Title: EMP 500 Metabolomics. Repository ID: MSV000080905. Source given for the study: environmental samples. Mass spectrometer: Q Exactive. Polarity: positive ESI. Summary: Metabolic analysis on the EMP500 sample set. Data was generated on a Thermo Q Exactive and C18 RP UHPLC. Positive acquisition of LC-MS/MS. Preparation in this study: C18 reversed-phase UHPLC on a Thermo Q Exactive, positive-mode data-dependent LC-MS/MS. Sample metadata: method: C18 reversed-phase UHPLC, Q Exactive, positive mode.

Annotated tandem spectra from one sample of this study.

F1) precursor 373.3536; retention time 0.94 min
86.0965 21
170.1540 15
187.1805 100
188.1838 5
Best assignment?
Fragments: 187.1805 C10H23N2O+, 170.1540 C10H20NO+, 86.0965 C5H12N+. Composition C20H45N4O2+; not identified further.

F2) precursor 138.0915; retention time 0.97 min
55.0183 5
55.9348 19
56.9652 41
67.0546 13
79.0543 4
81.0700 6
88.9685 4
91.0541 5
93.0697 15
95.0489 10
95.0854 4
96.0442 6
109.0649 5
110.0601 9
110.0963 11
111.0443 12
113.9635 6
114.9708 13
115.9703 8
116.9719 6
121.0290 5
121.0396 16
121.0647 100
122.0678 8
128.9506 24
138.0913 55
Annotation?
Assigned ions: 121.0647 C8H9O+, 93.0697 C7H9+. Composition C8H12NO+; not identified further.

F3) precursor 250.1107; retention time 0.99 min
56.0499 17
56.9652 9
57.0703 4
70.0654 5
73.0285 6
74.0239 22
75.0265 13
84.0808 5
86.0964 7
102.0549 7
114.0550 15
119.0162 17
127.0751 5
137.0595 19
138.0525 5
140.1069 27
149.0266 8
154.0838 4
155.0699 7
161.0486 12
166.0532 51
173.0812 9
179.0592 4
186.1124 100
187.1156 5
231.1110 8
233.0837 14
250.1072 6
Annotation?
C10H20NO4S+; most likely C10H19NO4S as [M+H]+. No structure assigned. Class: Carboxylic acids and derivatives.
Chance of each structure for C10H19NO4S [M+H]+: 12% CCCCC(=O)NC(CCS(C)=O)C(=O)O (in silico); 88% other

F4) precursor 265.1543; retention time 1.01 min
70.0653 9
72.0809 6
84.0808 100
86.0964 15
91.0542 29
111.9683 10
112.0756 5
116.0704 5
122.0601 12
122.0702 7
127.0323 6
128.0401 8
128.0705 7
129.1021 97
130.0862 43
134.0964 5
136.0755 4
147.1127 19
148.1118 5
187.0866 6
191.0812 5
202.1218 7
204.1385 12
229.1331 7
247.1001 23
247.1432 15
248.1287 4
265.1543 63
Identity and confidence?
Fragments: 129.1021 C6H13N2O+, 84.0808 C5H10N+. C14H21N2O3+; most likely C14H20N2O3 as [M+H]+. No structure assigned. Class: Carboxylic acids and derivatives.
Chance of each structure for C14H20N2O3 [M+H]+: 12% 6-amino-2-[(2-phenylacetyl)amino]hexanoic acid, NCCCCC(NC(=O)Cc1ccccc1)C(=O)O (in silico); 88% other

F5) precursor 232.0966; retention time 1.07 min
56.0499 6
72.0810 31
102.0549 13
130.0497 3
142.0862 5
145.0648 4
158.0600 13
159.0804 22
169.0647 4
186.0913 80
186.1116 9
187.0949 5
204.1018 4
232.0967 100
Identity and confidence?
Fragment formulas: 186.0913 C12H12NO+, 159.0804 C11H11O+, 102.0549 C4H8NO2+. Composition C13H14NO3+; not identified further.

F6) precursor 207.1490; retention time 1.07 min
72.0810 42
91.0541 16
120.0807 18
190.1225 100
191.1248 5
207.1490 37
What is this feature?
C12H19N2O+; most likely C12H18N2O as [M+H]+. No structure assigned. Class: Benzene and substituted derivatives.
Chance of each structure for C12H18N2O [M+H]+: 22% N-(4-aminobutyl)-2-phenylacetamide, NCCCCNC(=O)Cc1ccccc1 (in silico); 78% other

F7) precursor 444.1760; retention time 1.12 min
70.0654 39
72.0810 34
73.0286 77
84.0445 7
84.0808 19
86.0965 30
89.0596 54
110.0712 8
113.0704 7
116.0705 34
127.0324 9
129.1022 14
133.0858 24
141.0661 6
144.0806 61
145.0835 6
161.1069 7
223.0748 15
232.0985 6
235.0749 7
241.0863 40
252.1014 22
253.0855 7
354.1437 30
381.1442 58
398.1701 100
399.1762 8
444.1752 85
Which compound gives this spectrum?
Fragments: 398.1701 C21H24N3O5+, 144.0806 C10H10N+, 73.0286 C3H5O2+. Ion formula probably C22H26N3O7+.

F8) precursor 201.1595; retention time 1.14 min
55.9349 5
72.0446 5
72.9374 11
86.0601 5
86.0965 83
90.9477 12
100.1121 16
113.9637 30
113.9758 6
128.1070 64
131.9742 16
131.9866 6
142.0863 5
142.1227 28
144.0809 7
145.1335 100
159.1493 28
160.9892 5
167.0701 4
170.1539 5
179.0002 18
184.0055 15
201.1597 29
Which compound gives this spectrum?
Peaks explained: 145.1335 C7H17N2O+, 86.0965 C5H12N+. C10H20N2O2, [M+H]+: CCC(=O)NCCCCCNC(C)=O or an isomer (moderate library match).

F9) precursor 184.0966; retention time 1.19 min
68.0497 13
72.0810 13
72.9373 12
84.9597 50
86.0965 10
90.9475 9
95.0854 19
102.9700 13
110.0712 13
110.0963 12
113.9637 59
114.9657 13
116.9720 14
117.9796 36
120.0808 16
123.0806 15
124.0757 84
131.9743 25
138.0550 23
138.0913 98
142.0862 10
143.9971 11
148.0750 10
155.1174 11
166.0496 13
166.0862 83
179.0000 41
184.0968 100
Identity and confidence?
Assigned ions: 166.0862 C9H12NO2+, 138.0913 C8H12NO+, 124.0757 C7H10NO+. Composition C9H14NO3+; not identified further.

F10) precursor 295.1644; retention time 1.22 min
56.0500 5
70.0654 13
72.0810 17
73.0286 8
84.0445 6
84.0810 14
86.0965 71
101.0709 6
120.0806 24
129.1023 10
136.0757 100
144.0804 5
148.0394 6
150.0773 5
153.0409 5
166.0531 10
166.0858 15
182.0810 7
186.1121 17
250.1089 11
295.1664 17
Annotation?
Assigned ions: 136.0757 C8H10NO+, 86.0965 C5H12N+. H-Leu-Tyr-OH, CC(C)CC(N)C(=O)NC(Cc1ccc(O)cc1)C(=O)O or a close isomer (C15H22N2O4, [M+H]+). Class: Carboxylic acids and derivatives.
Chance of each structure for C15H22N2O4 [M+H]+: 44% H-Leu-Tyr-OH, CC(C)CC(N)C(=O)NC(Cc1ccc(O)cc1)C(=O)O; 7% Ile-Tyr, CCC(C)C(N)C(=O)NC(Cc1ccc(O)cc1)C(=O)O; 49% other

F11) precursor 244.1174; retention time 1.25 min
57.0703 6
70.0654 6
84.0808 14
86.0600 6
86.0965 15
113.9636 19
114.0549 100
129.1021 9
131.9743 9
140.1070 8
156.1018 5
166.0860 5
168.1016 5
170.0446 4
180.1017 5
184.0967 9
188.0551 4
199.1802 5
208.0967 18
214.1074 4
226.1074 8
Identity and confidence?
Peaks explained: 208.0967 C11H14NO3+, 114.0549 C5H8NO2+, 86.0965 C5H12N+, 84.0808 C5H10N+. C11H18NO5+; most likely C11H17NO5 as [M+H]+. No structure assigned.

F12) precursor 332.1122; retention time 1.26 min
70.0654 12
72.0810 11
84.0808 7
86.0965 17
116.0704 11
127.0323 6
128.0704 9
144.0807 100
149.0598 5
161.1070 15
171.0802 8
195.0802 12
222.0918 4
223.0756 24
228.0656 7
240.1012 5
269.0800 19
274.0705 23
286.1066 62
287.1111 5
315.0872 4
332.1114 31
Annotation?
Fragments: 286.1066 C16H16NO4+, 274.0705 C14H12NO5+, 223.0756 C15H11O2+, 144.0807 C10H10N+. Composition C17H18NO6+; not identified further.

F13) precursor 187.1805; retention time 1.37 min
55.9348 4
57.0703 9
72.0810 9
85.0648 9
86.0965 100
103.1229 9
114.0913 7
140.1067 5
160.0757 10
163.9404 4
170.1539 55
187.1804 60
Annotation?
Fragments: 170.1539 C10H20NO+, 86.0965 C5H12N+. C10H23N2O+; most likely C10H22N2O as [M+H]+. No structure assigned.
Chance of each structure for C10H22N2O [M+H]+: 6% C5:0 Cadaverine, CCCCC(=O)NCCCCCN (in silico); 5% N-(5-aminopentyl)-3-methylbutanamide, CC(C)CC(=O)NCCCCCN (in silico); 89% other

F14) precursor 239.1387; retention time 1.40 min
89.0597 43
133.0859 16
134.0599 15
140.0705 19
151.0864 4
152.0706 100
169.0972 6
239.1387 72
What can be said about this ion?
Peaks explained: 169.0972 C8H13N2O2+, 152.0706 C8H10NO2+, 151.0864 C8H11N2O+, 140.0705 C7H10NO2+, 134.0599 C8H8NO+. C12H19N2O3+; most likely C12H18N2O3 as [M+H]+. No structure assigned. Class: Pyridines and derivatives.
Chance of each structure for C12H18N2O3 [M+H]+: 7% CCCC(=O)NCc1c(CO)cnc(C)c1O (in silico); 5% Cc1ncc(CO)c(CNC(=O)C(C)C)c1O; 88% other

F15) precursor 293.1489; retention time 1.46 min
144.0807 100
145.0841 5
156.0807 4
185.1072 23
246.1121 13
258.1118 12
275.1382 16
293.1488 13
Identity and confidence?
Assigned ions: 275.1382 C15H19N2O3+, 258.1118 C15H16NO3+, 246.1121 C14H16NO3+, 185.1072 C12H13N2+, 156.0807 C11H10N+, 144.0807 C10H10N+. C15H21N2O4+; most likely C15H20N2O4 as [M+H]+. No structure assigned.
Chance of each structure for C15H20N2O4 [M+H]+: 8% 2-[2-(1H-indol-3-yl)ethylamino]oxane-3,4,5-triol, OC1COC(NCCc2c[nH]c3ccccc23)C(O)C1O; 8% OCC(O)C(O)C(O)C1NCCc2c1[nH]c1ccccc21 (in silico); 84% other

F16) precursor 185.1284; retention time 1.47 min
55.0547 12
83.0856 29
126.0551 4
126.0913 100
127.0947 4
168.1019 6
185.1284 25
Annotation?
Peaks explained: 126.0913 C7H12NO+, 83.0856 C6H11+, 55.0547 C4H7+. Composition C9H17N2O2+; not identified further.

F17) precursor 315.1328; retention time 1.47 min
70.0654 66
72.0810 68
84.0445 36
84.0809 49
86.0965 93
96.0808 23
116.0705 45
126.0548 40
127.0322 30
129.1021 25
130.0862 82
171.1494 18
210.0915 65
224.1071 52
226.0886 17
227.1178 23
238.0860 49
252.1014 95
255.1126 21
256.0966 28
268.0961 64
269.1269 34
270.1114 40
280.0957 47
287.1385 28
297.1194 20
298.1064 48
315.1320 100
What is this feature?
Main product ions: 252.1014 C16H14NO2+, 210.0915 C14H12NO+, 130.0862 C6H12NO2+, 86.0965 C5H12N+, 72.0810 C4H10N+, 70.0654 C4H8N+. Composition C17H19N2O4+; not identified further.

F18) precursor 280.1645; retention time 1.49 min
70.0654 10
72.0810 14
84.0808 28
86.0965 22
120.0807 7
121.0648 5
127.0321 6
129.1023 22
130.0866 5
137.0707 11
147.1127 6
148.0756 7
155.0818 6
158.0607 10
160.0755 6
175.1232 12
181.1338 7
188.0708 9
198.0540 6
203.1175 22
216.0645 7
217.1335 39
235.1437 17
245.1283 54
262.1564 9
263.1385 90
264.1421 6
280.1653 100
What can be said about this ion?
C14H22N3O3+; most likely C14H21N3O3 as [M+H]+. No structure assigned.

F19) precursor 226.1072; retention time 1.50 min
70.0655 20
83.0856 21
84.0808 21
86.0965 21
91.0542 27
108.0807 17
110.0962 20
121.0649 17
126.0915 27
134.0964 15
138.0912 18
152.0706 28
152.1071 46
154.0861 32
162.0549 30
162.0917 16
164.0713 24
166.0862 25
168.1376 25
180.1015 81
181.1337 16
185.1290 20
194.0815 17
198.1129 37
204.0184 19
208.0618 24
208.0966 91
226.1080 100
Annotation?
Peaks explained: 208.0966 C11H14NO3+, 198.1129 C10H16NO3+, 180.1015 C10H14NO2+, 152.1071 C9H14NO+. Composition C11H16NO4+; not identified further.

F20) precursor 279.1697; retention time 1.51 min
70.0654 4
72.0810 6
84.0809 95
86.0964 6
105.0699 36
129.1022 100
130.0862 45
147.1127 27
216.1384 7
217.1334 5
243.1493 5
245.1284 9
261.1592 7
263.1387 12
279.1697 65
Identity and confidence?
Peaks explained: 129.1022 C6H13N2O+, 84.0809 C5H10N+. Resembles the [M+H]+ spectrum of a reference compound (NCCCCC(NC(=O)Cc1ccccc1)C(=O)O, m/z 265.1547); the precursor differs by +CH2. Ion C15H23N2O3+, neutral C15H22N2O3. Reads as one more CH2 (methylated form or homolog). The formula is firmer than the structure.

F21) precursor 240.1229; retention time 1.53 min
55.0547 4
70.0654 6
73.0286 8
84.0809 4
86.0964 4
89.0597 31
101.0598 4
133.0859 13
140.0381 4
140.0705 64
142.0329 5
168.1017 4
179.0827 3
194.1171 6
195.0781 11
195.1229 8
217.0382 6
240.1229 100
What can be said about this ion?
Fragments: 140.0705 C7H10NO2+, 133.0859 C6H13O3+, 89.0597 C4H9O2+. Composition C12H18NO4+; not identified further.

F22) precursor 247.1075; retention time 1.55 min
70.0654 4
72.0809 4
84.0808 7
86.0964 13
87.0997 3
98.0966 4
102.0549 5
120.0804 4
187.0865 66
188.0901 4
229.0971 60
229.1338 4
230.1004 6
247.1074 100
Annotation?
C13H15N2O3+; most likely C13H14N2O3 as [M+H]+. No structure assigned.
